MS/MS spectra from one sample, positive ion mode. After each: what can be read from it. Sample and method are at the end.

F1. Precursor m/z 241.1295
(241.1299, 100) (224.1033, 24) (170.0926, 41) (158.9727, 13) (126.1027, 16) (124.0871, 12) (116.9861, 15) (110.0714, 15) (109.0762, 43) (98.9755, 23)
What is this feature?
[M+H]+ of C10H16N4O3. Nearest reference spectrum Anserine, Cn1cncc1CC(NC(=O)CCN)C(=O)O; the fit is partial, so an isomer is as likely. Compound class: Organic acids and derivatives > Peptidomimetics. tR 59 s.
Assigned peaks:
  109.0762 = C6H9N2+
  110.0714 = C5H8N3+
  124.0871 = C6H10N3+
  126.1027 = C6H12N3+
  170.0926 = C7H12N3O2+ (C3H5NO lost)
  224.1033 = C10H14N3O3+ (NH3 lost)
  241.1299 = precursor

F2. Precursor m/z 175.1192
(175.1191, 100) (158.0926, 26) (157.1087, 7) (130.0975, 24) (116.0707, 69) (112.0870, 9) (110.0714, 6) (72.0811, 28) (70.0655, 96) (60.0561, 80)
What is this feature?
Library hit: Arginine; C6H14N4O2; [M+H]+; N=C(N)NCCCC(N)C(=O)O. Belongs to Organic acids and derivatives / Carboxylic acids and derivatives. tR 66 s.
Assigned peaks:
  70.0655 = C4H8N+
  72.0811 = C4H10N+
  112.0870 = C5H10N3+ (CH5NO2 lost)
  116.0707 = C5H10NO2+ (CH5N3 lost)
  130.0975 = C5H12N3O+ (CH3NO lost)
  157.1087 = C6H13N4O+ (H2O lost)
  158.0926 = C6H12N3O2+ (NH3 lost)
  175.1191 = precursor

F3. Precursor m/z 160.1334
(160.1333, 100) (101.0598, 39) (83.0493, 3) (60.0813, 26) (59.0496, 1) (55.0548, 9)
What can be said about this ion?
Composition C8H18NO2+; not identified further. tR 66 s.
Assigned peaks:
  55.0548 = C4H7+
  60.0813 = C3H10N+
  83.0493 = C5H7O+ (C3H11NO lost)
  101.0598 = C5H9O2+ (C3H9N lost)
  160.1333 = precursor

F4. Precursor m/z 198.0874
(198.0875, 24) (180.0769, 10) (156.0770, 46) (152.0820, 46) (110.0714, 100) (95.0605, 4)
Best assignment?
[M+H]+ of N-Acetylhistidine (C8H11N3O3); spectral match. CC(=O)NC(Cc1cnc[nH]1)C(=O)O Isomers are not excluded. Class: Organic acids and derivatives / Carboxylic acids and derivatives. tR 60 s.
Assigned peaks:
  95.0605 = C5H7N2+
  110.0714 = C5H8N3+ histidine immonium
  152.0820 = C7H10N3O+ (CH2O2 lost)
  156.0770 = C6H10N3O2+ (C2H2O lost)
  180.0769 = C8H10N3O2+ (H2O lost)
  198.0875 = precursor

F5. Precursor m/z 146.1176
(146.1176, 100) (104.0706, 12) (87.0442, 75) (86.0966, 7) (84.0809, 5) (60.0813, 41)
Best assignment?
Composition C7H16NO2+; not identified further. tR 66 s.
Assigned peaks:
  60.0813 = C3H10N+ (C4H6O2 lost)
  84.0809 = C5H10N+ (C2H6O2 lost)
  86.0966 = C5H12N+ (C2H4O2 lost)
  87.0442 = C4H7O2+ (C3H9N lost)
  104.0706 = C4H10NO2+ (C3H6 lost)
  146.1176 = precursor

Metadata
Species: Bacteroides thetaiotaomicron
Acquired on: Q Exactive
Preparation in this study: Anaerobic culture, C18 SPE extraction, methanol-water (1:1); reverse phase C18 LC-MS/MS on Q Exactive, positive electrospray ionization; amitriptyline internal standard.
Medium: PSB
Method: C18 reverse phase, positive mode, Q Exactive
Strain: VPI-5482
Time: 72 h
Extract: C18 SPE, methanol-water (1:1)
Treatment: Burger extract
Dataset: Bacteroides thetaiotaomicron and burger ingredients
